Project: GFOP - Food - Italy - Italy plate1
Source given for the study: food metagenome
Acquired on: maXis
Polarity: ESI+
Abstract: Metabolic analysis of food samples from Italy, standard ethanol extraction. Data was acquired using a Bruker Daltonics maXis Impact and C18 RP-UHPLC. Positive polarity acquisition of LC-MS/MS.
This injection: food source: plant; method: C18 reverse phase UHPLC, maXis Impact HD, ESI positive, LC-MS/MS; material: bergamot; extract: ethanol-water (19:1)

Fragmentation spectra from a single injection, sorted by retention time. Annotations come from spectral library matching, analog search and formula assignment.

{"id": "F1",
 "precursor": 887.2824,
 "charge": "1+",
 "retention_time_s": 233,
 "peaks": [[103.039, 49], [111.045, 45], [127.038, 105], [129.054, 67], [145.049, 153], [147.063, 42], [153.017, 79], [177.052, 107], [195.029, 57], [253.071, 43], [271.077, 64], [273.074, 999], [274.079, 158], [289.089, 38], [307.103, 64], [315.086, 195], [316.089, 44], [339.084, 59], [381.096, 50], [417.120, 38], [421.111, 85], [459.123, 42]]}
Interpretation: Ion formula C39H51O23+; adduct and structure open. Class: Flavonoids. Estimated probability 0.99.
Annotated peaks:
103.039: C4H7O3+
111.045: C6H7O2+
127.038: C6H7O3+
129.054: C6H9O3+
145.049: C6H9O4+
147.063: C6H11O4+
153.017: C7H5O4+
177.052: C10H9O3+
253.071: C12H13O6+
271.077: C12H15O7+
273.074: C15H13O5+
315.086: C17H15O6+
339.084: C19H15O6+

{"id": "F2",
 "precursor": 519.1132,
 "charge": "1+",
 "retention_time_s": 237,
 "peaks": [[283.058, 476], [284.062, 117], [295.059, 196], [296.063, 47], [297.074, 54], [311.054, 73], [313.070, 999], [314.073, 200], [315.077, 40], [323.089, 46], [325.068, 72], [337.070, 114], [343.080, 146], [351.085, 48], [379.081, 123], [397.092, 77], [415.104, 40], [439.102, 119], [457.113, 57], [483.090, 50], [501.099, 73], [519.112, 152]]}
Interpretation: Ion C24H23O13+, likely [M+H]+ of C24H22O13; structure open. Estimated probability 0.96.
Annotated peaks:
283.058: C16H11O5+
295.059: C17H11O5+
297.074: C17H13O5+
311.054: C17H11O6+
313.070: C17H13O6+
323.089: C19H15O5+ (loss of C5H8O8)
325.068: C18H13O6+ (loss of C6H10O7)
343.080: C18H15O7+ (loss of C6H8O6)
351.085: C20H15O6+ (loss of C4H8O7)
439.102: C23H19O9+ (loss of CH4O4)
457.113: C23H21O10+ (loss of CH2O3)
483.090: C24H19O11+ (loss of 2 H2O)
501.099: C24H21O12+ (loss of H2O)
519.112: C24H23O13+ (precursor)

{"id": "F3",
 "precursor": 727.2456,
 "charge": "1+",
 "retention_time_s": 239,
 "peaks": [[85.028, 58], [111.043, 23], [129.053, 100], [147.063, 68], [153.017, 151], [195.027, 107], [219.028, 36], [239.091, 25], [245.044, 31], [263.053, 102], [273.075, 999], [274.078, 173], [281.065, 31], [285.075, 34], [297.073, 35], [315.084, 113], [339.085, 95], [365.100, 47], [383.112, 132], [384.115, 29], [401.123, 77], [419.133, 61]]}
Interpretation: Ion C33H43O18+, likely [M+H]+ of C33H42O18; structure open. Class: Flavonoids. Estimated probability 0.99.
Annotated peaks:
85.028: C4H5O2+
129.053: C6H9O3+
147.063: C6H11O4+
153.017: C7H5O4+
195.027: C9H7O5+
263.053: C13H11O6+
273.075: C15H13O5+
315.084: C17H15O6+
365.100: C21H17O6+
Structure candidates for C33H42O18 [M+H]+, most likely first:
Naringin 6''-rhamnoside, CC1OC(OCC2OC(Oc3cc(O)c4c(c3)OC(c3ccc(O)cc3)CC4=O)C(OC3OC(C)C(O)C(O)C3O)C(O)C2O)C(O)C(O)C1O: 0.16
CC1OC(OC2C(OC3C(Oc4cc(O)c5c(c4)OC(c4ccc(O)cc4)CC5=O)OC(CO)C(O)C3O)OC(C)C(O)C2O)C(O)C(O)C1O (in silico): 0.04
none of these: 0.80

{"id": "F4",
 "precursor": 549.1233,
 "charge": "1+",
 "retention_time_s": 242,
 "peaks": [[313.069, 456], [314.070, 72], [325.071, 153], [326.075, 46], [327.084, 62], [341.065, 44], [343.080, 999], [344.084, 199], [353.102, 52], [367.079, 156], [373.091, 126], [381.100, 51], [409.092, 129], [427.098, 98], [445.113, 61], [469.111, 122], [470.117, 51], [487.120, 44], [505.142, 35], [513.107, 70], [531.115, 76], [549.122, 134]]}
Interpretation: Ion C25H25O14+, likely [M+H]+ of C25H24O14; structure open. Estimated probability 0.98.
Annotated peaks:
313.069: C17H13O6+
327.084: C18H15O6+
367.079: C20H15O7+ (loss of C5H10O7)
373.091: C19H17O8+ (loss of C6H8O6)
427.098: C22H19O9+ (loss of C3H6O5)
445.113: C22H21O10+ (loss of C3H4O4)
469.111: C24H21O10+ (loss of CH4O4)
487.120: C24H23O11+ (loss of CH2O3)
549.122: C25H25O14+ (precursor)

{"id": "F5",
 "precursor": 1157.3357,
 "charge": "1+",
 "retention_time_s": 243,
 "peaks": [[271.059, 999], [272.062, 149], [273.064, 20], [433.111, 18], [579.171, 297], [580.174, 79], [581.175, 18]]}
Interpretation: Ion formula C54H61O28+; adduct and structure open. Estimated probability 0.95.
Annotated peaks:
271.059: C15H11O5+
Structure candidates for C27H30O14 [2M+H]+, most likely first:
Rhoifolin, CC1OC(OC2C(Oc3cc(O)c4c(=O)cc(-c5ccc(O)cc5)oc4c3)OC(CO)C(O)C2O)C(O)C(O)C1O: 0.30
Isorhoifolin, CC1OC(OCC2OC(Oc3cc(O)c4c(=O)cc(-c5ccc(O)cc5)oc4c3)C(O)C(O)C2O)C(O)C(O)C1O: 0.07
none of these: 0.63

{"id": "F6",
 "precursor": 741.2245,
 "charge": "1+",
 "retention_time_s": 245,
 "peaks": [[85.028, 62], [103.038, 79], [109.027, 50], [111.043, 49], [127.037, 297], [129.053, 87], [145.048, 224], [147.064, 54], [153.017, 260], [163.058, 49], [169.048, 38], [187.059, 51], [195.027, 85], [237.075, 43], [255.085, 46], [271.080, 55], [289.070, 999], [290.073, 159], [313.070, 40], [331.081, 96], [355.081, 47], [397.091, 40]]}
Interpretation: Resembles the [M+H]+ spectrum of Melitidin (CC1OC(OC2C(Oc3cc(O)c4c(c3)OC(c3ccc(O)cc3)CC4=O)OC(COC(=O)CC(C)(O)CC(=O)O)C(O)C2O)C(O)C(O)C1O, m/z 725.2287); the precursor differs by +O. Formula C33H40O19, [M+H]+. Probably an extra oxygen (hydroxylated or oxidized form); the site is not known.
Annotated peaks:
85.028: C4H5O2+
103.038: C4H7O3+
109.027: C6H5O2+
111.043: C6H7O2+
127.037: C6H7O3+
129.053: C6H9O3+
145.048: C6H9O4+
147.064: C6H11O4+
153.017: C7H5O4+
163.058: C6H11O5+
169.048: C8H9O4+
187.059: C8H11O5+
195.027: C9H7O5+
237.075: C12H13O5+
255.085: C12H15O6+
271.080: C12H15O7+
289.070: C15H13O6+
313.070: C17H13O6+

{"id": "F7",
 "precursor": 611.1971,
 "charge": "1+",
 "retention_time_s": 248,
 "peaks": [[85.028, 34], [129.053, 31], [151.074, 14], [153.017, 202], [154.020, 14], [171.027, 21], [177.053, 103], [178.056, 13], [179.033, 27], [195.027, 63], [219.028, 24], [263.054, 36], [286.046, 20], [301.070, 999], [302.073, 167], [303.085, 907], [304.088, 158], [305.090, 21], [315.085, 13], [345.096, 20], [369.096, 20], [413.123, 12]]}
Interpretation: Formula C28H34O15, ion [M+H]+. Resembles Hesperidin (COc1ccc(C2CC(=O)c3c(O)cc(OC4OC(COC5OC(C)C(O)C(O)C5O)C(O)C(O)C4O)cc3O2)cc1O) but not peak for peak; possibly an isomer. Ambiguous: Neohesperidin (COc1ccc(C2CC(=O)c3c(O)cc(OC4OC(CO)C(O)C(O)C4OC4OC(C)C(O)C(O)C4O)cc3O2)cc1O) fits too. (Phenylpropanoids and polyketides / Flavonoids).
Annotated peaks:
85.028: C4H5O2+
129.053: C6H9O3+
151.074: C9H11O2+
153.017: C7H5O4+
171.027: C7H7O5+
177.053: C10H9O3+
179.033: C9H7O4+
195.027: C9H7O5+
219.028: C11H7O5+
263.054: C13H11O6+
301.070: C16H13O6+
303.085: C16H15O6+

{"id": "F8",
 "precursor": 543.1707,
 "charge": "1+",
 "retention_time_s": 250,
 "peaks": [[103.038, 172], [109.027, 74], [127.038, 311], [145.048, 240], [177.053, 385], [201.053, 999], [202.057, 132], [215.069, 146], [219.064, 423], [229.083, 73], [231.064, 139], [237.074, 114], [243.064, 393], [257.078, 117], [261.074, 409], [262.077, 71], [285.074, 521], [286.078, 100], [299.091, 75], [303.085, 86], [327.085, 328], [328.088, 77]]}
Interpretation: Ion C24H31O14+, likely [M+H]+ of C24H30O14; structure open. Estimated probability 0.95.
Annotated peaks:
103.038: C4H7O3+
109.027: C6H5O2+
127.038: C6H7O3+
145.048: C6H9O4+
177.053: C10H9O3+
201.053: C12H9O3+
215.069: C13H11O3+
219.064: C12H11O4+
229.083: C14H13O3+
231.064: C13H11O4+
237.074: C12H13O5+
243.064: C14H11O4+
257.078: C15H13O4+
261.074: C14H13O5+
285.074: C16H13O5+
299.091: C17H15O5+
303.085: C16H15O6+
